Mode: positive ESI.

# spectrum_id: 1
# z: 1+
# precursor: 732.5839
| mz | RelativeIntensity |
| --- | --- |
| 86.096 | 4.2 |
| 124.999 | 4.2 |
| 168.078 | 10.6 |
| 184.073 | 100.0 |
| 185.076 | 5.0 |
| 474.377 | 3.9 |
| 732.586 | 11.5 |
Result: C41H83NO7P+; most likely C41H82NO7P as [M+H]+. No structure assigned. Class: Glycerophospholipids. RT = 17.8 min.
Peak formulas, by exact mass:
  m/z 86.096 C5H12N+
  m/z 124.999 C2H6O4P+
  m/z 168.078 C5H15NO3P+
  m/z 732.586 C41H83NO7P+ (precursor)

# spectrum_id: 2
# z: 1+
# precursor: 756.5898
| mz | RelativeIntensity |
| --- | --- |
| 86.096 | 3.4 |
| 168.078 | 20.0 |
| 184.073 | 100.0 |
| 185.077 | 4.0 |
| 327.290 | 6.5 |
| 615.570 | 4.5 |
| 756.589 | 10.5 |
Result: The ion is C43H83NO7P+. Class: Glycerophospholipids. RT = 21.7 min.
Peak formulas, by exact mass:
  m/z 168.078 C5H15NO3P+
  m/z 327.290 C20H39O3+
  m/z 615.570 C41H75O3+
  m/z 756.589 C43H83NO7P+ (precursor)

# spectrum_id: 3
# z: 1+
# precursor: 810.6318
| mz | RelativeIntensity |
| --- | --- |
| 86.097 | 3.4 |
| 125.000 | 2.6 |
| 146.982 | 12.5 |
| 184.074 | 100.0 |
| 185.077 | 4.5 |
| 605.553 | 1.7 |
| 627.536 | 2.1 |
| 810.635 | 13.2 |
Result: The ion is C47H89NO7P+. Class: Glycerophospholipids. RT = 18.3 min

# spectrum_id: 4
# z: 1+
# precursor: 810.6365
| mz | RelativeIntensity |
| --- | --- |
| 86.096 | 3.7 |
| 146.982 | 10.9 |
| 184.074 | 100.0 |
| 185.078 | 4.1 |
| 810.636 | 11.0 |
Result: The ion is C47H89NO7P+. Class: Glycerophospholipids. RT = 18.8 min

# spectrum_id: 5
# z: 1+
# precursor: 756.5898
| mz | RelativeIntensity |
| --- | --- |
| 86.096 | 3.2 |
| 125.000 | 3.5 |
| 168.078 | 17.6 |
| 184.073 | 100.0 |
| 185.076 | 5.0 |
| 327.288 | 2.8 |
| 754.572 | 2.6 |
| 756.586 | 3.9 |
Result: The ion is C43H83NO7P+. Class: Glycerophospholipids. RT = 24.8 min.
Peak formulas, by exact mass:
  m/z 168.078 C5H15NO3P+
  m/z 756.586 C43H83NO7P+ (precursor)

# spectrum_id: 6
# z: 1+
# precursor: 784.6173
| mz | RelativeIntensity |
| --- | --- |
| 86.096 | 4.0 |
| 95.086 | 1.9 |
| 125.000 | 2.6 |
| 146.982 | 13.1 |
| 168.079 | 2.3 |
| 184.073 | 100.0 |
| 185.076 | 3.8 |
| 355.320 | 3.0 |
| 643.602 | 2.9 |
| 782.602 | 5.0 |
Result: C45H87NO7P+; most likely C45H86NO7P as [M+H]+. No structure assigned. Class: Glycerophospholipids. RT = 21.7 min.
Peak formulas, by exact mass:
  m/z 86.096 C5H12N+

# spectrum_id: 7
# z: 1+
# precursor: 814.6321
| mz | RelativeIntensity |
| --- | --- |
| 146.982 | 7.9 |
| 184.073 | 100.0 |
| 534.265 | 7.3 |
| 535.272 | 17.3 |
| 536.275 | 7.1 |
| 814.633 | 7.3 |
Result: C46H89NO8P+; most likely C46H88NO8P as [M+H]+. No structure assigned. Class: Glycerophospholipids. RT = 20.0 min

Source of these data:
Species: Mycale (sponge)
Preparation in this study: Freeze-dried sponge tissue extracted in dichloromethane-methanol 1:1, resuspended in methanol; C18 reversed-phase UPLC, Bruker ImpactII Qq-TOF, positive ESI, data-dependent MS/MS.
Material: frozen sponge tissue
Setting: Solomon Islands
Method: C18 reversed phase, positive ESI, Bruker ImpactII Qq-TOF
Extract: dichloromethane-methanol (1:1)
Data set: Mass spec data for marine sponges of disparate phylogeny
Keywords: Marine sponge, Natural products
MassIVE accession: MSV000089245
